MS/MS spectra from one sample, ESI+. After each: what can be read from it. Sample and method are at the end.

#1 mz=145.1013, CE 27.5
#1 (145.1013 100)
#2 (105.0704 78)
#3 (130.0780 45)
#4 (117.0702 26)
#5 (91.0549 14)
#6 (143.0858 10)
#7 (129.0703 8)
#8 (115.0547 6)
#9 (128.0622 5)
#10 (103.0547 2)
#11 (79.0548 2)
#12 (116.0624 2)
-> Composition C11H13+; not identified further.
Fragment ions: 145.1013 precursor; 130.0780 C10H10+•; 129.0703 C10H9+; 117.0702 C9H9+; 115.0547 C9H7+; 105.0704 C8H9+; 91.0549 C7H7+

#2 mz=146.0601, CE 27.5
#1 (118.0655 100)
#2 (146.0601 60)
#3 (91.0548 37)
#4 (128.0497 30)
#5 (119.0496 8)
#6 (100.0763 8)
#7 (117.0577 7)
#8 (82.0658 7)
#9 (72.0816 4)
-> Composition C9H8NO+; not identified further.
Fragment ions: 146.0601 precursor; 128.0497 C9H6N+; 119.0496 C8H7O+; 118.0655 C8H8N+; 91.0548 C7H7+

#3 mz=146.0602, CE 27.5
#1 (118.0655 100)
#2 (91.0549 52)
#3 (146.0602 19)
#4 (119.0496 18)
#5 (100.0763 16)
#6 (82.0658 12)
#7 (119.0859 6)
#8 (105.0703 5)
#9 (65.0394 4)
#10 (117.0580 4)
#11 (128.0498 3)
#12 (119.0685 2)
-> Composition C9H8NO+; not identified further.
Fragment ions: 146.0602 precursor; 119.0496 C8H7O+; 118.0655 C8H8N+; 91.0549 C7H7+; 65.0394 C5H5+

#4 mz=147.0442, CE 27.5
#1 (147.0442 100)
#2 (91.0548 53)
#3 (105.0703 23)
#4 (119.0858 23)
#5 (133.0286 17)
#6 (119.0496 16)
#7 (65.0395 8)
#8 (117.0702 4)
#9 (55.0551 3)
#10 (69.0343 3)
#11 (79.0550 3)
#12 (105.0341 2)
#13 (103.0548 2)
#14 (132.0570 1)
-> Composition C9H7O2+; not identified further.
Fragment ions: 147.0442 precursor; 133.0286 C8H5O2+; 119.0496 C8H7O+; 105.0341 C7H5O+; 91.0548 C7H7+; 65.0395 C5H5+

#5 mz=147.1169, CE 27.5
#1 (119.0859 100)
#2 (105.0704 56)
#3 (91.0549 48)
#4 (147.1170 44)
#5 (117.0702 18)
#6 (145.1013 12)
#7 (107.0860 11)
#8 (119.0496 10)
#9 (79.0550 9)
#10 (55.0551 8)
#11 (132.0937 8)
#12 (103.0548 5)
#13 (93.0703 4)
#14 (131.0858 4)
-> Composition C11H15+; not identified further.
Fragment ions: 147.1170 precursor; 119.0859 C9H11+; 117.0702 C9H9+; 107.0860 C8H11+; 105.0704 C8H9+; 103.0548 C8H7+; 93.0703 C7H9+; 91.0549 C7H7+; 79.0550 C6H7+; 55.0551 C4H7+

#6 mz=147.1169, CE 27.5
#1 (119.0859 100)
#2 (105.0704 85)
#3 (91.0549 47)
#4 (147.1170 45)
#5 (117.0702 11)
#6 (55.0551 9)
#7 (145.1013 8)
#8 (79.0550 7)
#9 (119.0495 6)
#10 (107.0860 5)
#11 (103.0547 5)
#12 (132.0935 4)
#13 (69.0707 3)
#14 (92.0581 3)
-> Composition C11H15+; not identified further.
Fragment ions: 147.1170 precursor; 119.0859 C9H11+; 117.0702 C9H9+; 107.0860 C8H11+; 105.0704 C8H9+; 103.0547 C8H7+; 91.0549 C7H7+; 79.0550 C6H7+; 55.0551 C4H7+

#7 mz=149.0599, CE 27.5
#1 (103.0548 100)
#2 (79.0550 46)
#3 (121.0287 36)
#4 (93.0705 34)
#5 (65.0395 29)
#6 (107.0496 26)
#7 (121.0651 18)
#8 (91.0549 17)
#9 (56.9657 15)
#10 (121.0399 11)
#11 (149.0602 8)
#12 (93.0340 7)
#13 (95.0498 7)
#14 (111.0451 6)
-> Composition C9H9O2+; not identified further.
Fragment ions: 149.0602 precursor; 121.0651 C8H9O+; 121.0287 C7H5O2+; 111.0451 C6H7O2+; 107.0496 C7H7O+; 103.0548 C8H7+; 95.0498 C6H7O+; 93.0705 C7H9+; 93.0340 C6H5O+; 91.0549 C7H7+; 79.0550 C6H7+; 65.0395 C5H5+

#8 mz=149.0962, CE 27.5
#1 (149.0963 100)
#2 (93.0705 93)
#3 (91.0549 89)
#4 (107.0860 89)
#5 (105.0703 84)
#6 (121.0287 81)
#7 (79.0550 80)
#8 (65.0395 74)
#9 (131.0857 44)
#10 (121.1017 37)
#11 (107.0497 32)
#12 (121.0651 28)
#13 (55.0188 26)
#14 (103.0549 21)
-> Composition C10H13O+; not identified further.
Fragment ions: 149.0963 precursor; 131.0857 C10H11+; 121.1017 C9H13+; 121.0651 C8H9O+; 107.0860 C8H11+; 107.0497 C7H7O+; 105.0703 C8H9+; 103.0549 C8H7+; 93.0705 C7H9+; 91.0549 C7H7+; 79.0550 C6H7+; 65.0395 C5H5+; 55.0188 C3H3O+

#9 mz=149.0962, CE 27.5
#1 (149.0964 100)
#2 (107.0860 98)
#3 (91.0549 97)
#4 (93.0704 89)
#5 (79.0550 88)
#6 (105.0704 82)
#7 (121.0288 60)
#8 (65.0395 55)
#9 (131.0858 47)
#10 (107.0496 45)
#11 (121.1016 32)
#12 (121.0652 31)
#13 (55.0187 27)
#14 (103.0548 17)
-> Composition C10H13O+; not identified further.
Fragment ions: 149.0964 precursor; 131.0858 C10H11+; 121.1016 C9H13+; 121.0652 C8H9O+; 107.0860 C8H11+; 107.0496 C7H7O+; 105.0704 C8H9+; 103.0548 C8H7+; 93.0704 C7H9+; 91.0549 C7H7+; 79.0550 C6H7+; 65.0395 C5H5+; 55.0187 C3H3O+

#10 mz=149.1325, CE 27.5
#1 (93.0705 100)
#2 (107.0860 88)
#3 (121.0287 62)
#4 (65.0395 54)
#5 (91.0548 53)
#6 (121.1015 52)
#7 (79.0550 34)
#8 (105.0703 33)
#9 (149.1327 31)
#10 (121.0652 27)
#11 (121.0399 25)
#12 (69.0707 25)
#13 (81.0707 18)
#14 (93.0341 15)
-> Composition C11H17+; not identified further.
Fragment ions: 149.1327 precursor; 121.1015 C9H13+; 107.0860 C8H11+; 105.0703 C8H9+; 93.0705 C7H9+; 91.0548 C7H7+; 81.0707 C6H9+; 79.0550 C6H7+; 69.0707 C5H9+; 65.0395 C5H5+

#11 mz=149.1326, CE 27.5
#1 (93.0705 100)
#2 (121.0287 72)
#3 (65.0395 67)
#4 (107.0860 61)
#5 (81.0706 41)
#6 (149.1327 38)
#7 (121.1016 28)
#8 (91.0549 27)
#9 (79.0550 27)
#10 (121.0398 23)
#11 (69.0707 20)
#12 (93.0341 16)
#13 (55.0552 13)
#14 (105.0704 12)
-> Composition C11H17+; not identified further.
Fragment ions: 149.1327 precursor; 121.1016 C9H13+; 107.0860 C8H11+; 105.0704 C8H9+; 93.0705 C7H9+; 91.0549 C7H7+; 81.0706 C6H9+; 79.0550 C6H7+; 69.0707 C5H9+; 65.0395 C5H5+; 55.0552 C4H7+

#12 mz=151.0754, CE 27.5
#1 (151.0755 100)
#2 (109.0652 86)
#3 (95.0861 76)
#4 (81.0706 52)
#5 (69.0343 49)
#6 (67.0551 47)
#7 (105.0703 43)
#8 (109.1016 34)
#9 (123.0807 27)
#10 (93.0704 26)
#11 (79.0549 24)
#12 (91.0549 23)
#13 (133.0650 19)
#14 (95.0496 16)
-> Composition C9H11O2+; not identified further.
Fragment ions: 151.0755 precursor; 133.0650 C9H9O+; 123.0807 C8H11O+; 109.0652 C7H9O+; 105.0703 C8H9+; 95.0861 C7H11+; 95.0496 C6H7O+; 93.0704 C7H9+; 91.0549 C7H7+; 81.0706 C6H9+; 79.0549 C6H7+; 69.0343 C4H5O+; 67.0551 C5H7+

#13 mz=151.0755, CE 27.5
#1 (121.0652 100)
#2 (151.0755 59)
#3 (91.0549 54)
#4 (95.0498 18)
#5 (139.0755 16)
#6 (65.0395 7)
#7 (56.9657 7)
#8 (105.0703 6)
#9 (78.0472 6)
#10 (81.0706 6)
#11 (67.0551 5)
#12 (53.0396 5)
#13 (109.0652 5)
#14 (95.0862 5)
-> Composition C9H11O2+; not identified further. Likely class: Benzene and substituted derivatives.
Fragment ions: 121.0652 C8H9O+; 109.0652 C7H9O+; 105.0703 C8H9+; 95.0862 C7H11+; 95.0498 C6H7O+; 91.0549 C7H7+; 81.0706 C6H9+; 67.0551 C5H7+; 65.0395 C5H5+; 53.0396 C4H5+

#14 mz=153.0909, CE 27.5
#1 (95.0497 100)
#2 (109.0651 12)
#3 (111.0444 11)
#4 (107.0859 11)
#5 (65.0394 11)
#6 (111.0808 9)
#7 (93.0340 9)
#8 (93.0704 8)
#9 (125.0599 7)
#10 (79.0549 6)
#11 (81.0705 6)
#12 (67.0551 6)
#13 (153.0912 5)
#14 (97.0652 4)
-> Composition C9H13O2+; not identified further.
Fragment ions: 153.0912 precursor; 125.0599 C7H9O2+; 111.0808 C7H11O+; 111.0444 C6H7O2+; 109.0651 C7H9O+; 107.0859 C8H11+; 97.0652 C6H9O+; 95.0497 C6H7O+; 93.0704 C7H9+; 93.0340 C6H5O+; 81.0705 C6H9+; 79.0549 C6H7+; 67.0551 C5H7+; 65.0394 C5H5+

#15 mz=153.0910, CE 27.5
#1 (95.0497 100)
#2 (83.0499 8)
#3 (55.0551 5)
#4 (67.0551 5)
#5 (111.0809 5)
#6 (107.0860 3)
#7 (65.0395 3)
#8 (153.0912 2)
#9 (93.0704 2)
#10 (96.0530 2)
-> Composition C9H13O2+; not identified further.
Fragment ions: 153.0912 precursor; 111.0809 C7H11O+; 95.0497 C6H7O+; 83.0499 C5H7O+; 67.0551 C5H7+; 55.0551 C4H7+

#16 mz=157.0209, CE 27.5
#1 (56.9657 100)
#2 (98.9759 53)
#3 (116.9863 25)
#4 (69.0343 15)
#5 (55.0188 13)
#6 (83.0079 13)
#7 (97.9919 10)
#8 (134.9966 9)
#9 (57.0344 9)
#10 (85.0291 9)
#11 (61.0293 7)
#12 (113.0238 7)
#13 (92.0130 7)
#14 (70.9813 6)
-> Not annotated.

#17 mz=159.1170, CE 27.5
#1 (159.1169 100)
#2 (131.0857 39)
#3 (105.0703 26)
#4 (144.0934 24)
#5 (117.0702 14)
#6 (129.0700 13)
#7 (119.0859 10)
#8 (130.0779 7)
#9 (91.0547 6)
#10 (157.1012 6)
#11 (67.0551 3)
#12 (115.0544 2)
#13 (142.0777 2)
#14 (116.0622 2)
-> Composition C12H15+; not identified further.
Fragment ions: 159.1169 precursor; 144.0934 C11H12+•; 131.0857 C10H11+; 130.0779 C10H10+•; 129.0700 C10H9+; 119.0859 C9H11+; 117.0702 C9H9+; 115.0544 C9H7+; 105.0703 C8H9+; 91.0547 C7H7+; 67.0551 C5H7+

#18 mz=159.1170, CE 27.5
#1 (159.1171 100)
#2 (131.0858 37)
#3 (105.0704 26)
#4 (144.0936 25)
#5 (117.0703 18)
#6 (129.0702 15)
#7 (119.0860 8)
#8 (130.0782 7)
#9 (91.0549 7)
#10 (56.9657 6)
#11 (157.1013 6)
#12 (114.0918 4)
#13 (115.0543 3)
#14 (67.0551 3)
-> Composition C12H15+; not identified further.
Fragment ions: 159.1171 precursor; 144.0936 C11H12+•; 131.0858 C10H11+; 130.0782 C10H10+•; 129.0702 C10H9+; 119.0860 C9H11+; 117.0703 C9H9+; 115.0543 C9H7+; 105.0704 C8H9+; 91.0549 C7H7+; 67.0551 C5H7+

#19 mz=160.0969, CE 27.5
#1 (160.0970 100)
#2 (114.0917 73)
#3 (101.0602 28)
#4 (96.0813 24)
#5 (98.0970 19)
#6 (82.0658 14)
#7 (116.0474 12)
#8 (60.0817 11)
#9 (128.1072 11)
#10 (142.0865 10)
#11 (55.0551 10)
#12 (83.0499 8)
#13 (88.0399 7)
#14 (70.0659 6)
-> Ion C7H14NO3+, likely [M+H]+ of C7H13NO3; structure open.
Structure candidates for C7H13NO3 [M+H]+, most likely first: C2:0 N-Acyl 5-aminovaleric acid, CC(=O)NCCCCC(=O)O, p=0.17; 6-hydroxy-1-methylpiperidine-2-carboxylic acid, CN1C(O)CCCC1C(=O)O, p=0.06; 4-hydroxy-1-methylpiperidine-2-carboxylic acid, CN1CCC(O)CC1C(=O)O, p=0.05; 3-hydroxy-1,1-dimethylpyrrolidin-1-ium-2-carboxylate, C[N+]1(C)CCC(O)C1C(=O)[O-], p=0.04; something else, p=0.68
Fragment ions: 160.0970 precursor; 142.0865 C7H12NO2+; 114.0917 C6H12NO+; 101.0602 C5H9O2+; 98.0970 C6H12N+; 96.0813 C6H10N+; 88.0399 C3H6NO2+; 83.0499 C5H7O+; 82.0658 C5H8N+; 70.0659 C4H8N+; 60.0817 C3H10N+; 55.0551 C4H7+

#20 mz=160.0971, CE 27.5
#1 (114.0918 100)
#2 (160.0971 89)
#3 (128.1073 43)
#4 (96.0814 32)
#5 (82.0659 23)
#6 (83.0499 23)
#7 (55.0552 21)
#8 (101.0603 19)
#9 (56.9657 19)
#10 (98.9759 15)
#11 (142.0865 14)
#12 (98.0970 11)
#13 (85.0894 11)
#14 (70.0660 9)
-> Ion C7H14NO3+, likely [M+H]+ of C7H13NO3; structure open.
Structure candidates for C7H13NO3 [M+H]+, most likely first: Betonicine, C[N+]1(C)CC(O)CC1C(=O)[O-], p=0.46; something else, p=0.54
Fragment ions: 160.0971 precursor; 142.0865 C7H12NO2+; 114.0918 C6H12NO+; 101.0603 C5H9O2+; 98.0970 C6H12N+; 96.0814 C6H10N+; 83.0499 C5H7O+; 82.0659 C5H8N+; 70.0660 C4H8N+; 55.0552 C4H7+

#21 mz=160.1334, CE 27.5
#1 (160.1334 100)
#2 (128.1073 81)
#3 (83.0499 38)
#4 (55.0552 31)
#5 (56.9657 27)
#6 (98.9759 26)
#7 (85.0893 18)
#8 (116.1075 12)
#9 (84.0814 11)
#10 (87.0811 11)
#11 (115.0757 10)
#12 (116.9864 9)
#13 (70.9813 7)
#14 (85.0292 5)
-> Composition C8H18NO2+; not identified further.
Fragment ions: 160.1334 precursor; 128.1073 C7H14NO+; 116.1075 C6H14NO+; 115.0757 C6H11O2+; 87.0811 C5H11O+; 85.0292 C4H5O2+; 84.0814 C5H10N+; 83.0499 C5H7O+; 55.0552 C4H7+

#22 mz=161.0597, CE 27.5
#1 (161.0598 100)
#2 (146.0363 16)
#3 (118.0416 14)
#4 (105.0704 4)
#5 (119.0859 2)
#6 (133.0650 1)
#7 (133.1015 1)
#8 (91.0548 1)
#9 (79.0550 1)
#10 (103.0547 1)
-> Composition C10H9O2+; not identified further.
Fragment ions: 161.0598 precursor; 146.0363 C9H6O2+•; 133.0650 C9H9O+; 118.0416 C8H6O+•; 105.0704 C8H9+; 91.0548 C7H7+; 79.0550 C6H7+

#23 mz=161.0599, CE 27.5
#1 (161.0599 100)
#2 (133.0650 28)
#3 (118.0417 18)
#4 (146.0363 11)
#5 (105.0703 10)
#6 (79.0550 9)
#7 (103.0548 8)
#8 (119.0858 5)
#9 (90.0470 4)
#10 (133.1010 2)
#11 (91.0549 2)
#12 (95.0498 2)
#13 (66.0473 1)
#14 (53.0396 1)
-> Composition C10H9O2+; not identified further.
Fragment ions: 161.0599 precursor; 146.0363 C9H6O2+•; 133.0650 C9H9O+; 118.0417 C8H6O+•; 105.0703 C8H9+; 103.0548 C8H7+; 95.0498 C6H7O+; 91.0549 C7H7+; 90.0470 C7H6+•; 79.0550 C6H7+; 53.0396 C4H5+

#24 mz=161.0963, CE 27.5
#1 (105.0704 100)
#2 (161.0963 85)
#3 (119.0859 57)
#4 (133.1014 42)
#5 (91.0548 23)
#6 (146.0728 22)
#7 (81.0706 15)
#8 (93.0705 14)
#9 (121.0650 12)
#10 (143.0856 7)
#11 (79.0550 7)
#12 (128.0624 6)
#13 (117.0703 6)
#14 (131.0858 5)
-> Composition C11H13O+; not identified further.
Fragment ions: 161.0963 precursor; 146.0728 C10H10O+•; 143.0856 C11H11+; 133.1014 C10H13+; 131.0858 C10H11+; 121.0650 C8H9O+; 119.0859 C9H11+; 117.0703 C9H9+; 105.0704 C8H9+; 93.0705 C7H9+; 91.0548 C7H7+; 81.0706 C6H9+; 79.0550 C6H7+

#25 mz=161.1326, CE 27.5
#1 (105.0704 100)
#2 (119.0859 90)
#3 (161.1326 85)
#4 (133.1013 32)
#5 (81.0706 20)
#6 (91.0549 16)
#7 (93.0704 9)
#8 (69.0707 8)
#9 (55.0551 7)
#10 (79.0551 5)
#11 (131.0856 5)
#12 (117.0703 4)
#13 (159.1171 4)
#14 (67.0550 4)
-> Composition C12H17+; not identified further.
Fragment ions: 161.1326 precursor; 133.1013 C10H13+; 131.0856 C10H11+; 119.0859 C9H11+; 117.0703 C9H9+; 105.0704 C8H9+; 93.0704 C7H9+; 91.0549 C7H7+; 81.0706 C6H9+; 79.0551 C6H7+; 69.0707 C5H9+; 55.0551 C4H7+

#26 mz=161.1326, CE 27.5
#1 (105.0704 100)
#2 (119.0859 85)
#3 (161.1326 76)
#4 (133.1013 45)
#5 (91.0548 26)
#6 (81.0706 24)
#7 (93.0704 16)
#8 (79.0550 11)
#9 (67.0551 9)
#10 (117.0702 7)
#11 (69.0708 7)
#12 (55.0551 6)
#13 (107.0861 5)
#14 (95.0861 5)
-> Composition C12H17+; not identified further.
Fragment ions: 161.1326 precursor; 133.1013 C10H13+; 119.0859 C9H11+; 117.0702 C9H9+; 107.0861 C8H11+; 105.0704 C8H9+; 95.0861 C7H11+; 93.0704 C7H9+; 91.0548 C7H7+; 81.0706 C6H9+; 79.0550 C6H7+; 69.0708 C5H9+; 67.0551 C5H7+; 55.0551 C4H7+

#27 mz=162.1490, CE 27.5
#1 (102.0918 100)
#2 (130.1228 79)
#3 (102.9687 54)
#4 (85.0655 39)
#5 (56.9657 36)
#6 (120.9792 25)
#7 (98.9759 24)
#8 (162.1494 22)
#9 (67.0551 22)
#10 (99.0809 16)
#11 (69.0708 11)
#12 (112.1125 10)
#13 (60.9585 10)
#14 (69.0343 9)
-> Ion C8H20NO2+, likely [M+H]+ of C8H19NO2; structure open.
Fragment ions: 162.1494 precursor; 130.1228 C7H16NO+; 112.1125 C7H14N+; 102.0918 C5H12NO+; 99.0809 C6H11O+; 85.0655 C5H9O+; 69.0708 C5H9+; 69.0343 C4H5O+; 67.0551 C5H7+

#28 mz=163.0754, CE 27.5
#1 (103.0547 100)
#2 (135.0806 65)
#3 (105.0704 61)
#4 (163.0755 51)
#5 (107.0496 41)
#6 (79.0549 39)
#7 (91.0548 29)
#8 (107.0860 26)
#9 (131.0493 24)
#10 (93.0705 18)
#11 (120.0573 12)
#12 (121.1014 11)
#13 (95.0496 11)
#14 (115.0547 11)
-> Composition C10H11O2+; not identified further.
Fragment ions: 163.0755 precursor; 135.0806 C9H11O+; 131.0493 C9H7O+; 120.0573 C8H8O+•; 115.0547 C9H7+; 107.0860 C8H11+; 107.0496 C7H7O+; 105.0704 C8H9+; 103.0547 C8H7+; 95.0496 C6H7O+; 93.0705 C7H9+; 91.0548 C7H7+; 79.0549 C6H7+

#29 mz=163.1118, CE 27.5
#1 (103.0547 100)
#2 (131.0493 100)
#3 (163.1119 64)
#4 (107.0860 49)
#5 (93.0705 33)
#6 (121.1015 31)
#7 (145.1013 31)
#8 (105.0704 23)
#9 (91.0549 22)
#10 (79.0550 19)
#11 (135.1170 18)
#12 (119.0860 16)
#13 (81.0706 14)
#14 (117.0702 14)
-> Composition C11H15O+; not identified further.
Structure candidates for C11H16O2 [M+H-H2O]+, most likely first: Dihydroactinidiolide, CC1(C)CCCC2(C)OC(=O)C=C12, p=0.04; 3-hydroxy-3,7-dimethyl-2,3a,4,7a-tetrahydro-1H-inden-5-one, CC1=CC(=O)CC2C1CCC2(C)O, p=0.04; CCC(O)C=CC=CC=CC(C)=O (in silico), p=0.03; something else, p=0.89
Fragment ions: 163.1119 precursor; 145.1013 C11H13+; 135.1170 C10H15+; 121.1015 C9H13+; 119.0860 C9H11+; 117.0702 C9H9+; 107.0860 C8H11+; 105.0704 C8H9+; 103.0547 C8H7+; 93.0705 C7H9+; 91.0549 C7H7+; 81.0706 C6H9+; 79.0550 C6H7+

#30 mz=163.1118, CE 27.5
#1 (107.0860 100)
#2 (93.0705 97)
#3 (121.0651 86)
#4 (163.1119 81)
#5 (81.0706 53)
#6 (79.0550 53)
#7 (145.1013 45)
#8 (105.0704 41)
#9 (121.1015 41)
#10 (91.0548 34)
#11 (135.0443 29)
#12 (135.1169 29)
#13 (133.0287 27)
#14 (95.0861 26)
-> Composition C11H15O+; not identified further.
Fragment ions: 163.1119 precursor; 145.1013 C11H13+; 135.1169 C10H15+; 121.1015 C9H13+; 121.0651 C8H9O+; 107.0860 C8H11+; 105.0704 C8H9+; 95.0861 C7H11+; 93.0705 C7H9+; 91.0548 C7H7+; 81.0706 C6H9+; 79.0550 C6H7+

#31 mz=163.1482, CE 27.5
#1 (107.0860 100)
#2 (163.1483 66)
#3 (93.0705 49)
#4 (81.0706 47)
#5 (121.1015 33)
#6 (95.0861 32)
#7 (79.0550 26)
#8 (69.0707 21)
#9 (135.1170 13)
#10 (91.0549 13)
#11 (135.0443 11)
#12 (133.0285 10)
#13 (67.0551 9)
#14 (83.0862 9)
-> Composition C12H19+; not identified further.
Fragment ions: 163.1483 precursor; 135.1170 C10H15+; 121.1015 C9H13+; 107.0860 C8H11+; 95.0861 C7H11+; 93.0705 C7H9+; 91.0549 C7H7+; 83.0862 C6H11+; 81.0706 C6H9+; 79.0550 C6H7+; 69.0707 C5H9+; 67.0551 C5H7+

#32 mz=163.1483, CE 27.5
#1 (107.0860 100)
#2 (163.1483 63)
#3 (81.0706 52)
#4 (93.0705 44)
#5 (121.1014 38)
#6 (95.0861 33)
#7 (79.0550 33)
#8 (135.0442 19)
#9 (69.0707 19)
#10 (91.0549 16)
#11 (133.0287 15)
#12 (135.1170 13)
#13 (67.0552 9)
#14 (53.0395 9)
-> Composition C12H19+; not identified further.
Fragment ions: 163.1483 precursor; 135.1170 C10H15+; 121.1014 C9H13+; 107.0860 C8H11+; 95.0861 C7H11+; 93.0705 C7H9+; 91.0549 C7H7+; 81.0706 C6H9+; 79.0550 C6H7+; 69.0707 C5H9+; 67.0552 C5H7+; 53.0395 C4H5+

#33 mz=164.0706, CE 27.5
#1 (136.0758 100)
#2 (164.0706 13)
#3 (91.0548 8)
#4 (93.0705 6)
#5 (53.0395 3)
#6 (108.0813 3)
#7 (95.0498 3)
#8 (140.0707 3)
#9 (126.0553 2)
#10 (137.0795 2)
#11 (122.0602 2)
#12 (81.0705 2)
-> Composition C9H10NO2+; not identified further.
Fragment ions: 164.0706 precursor; 136.0758 C8H10NO+; 93.0705 C7H9+; 91.0548 C7H7+

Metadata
Species named by the depositors: Amorpha fruticosa
Mass spectrometer: Q Exactive
Project: Reference metabolome of Amorpha fruticosa, several tissues, redundant spectra removed
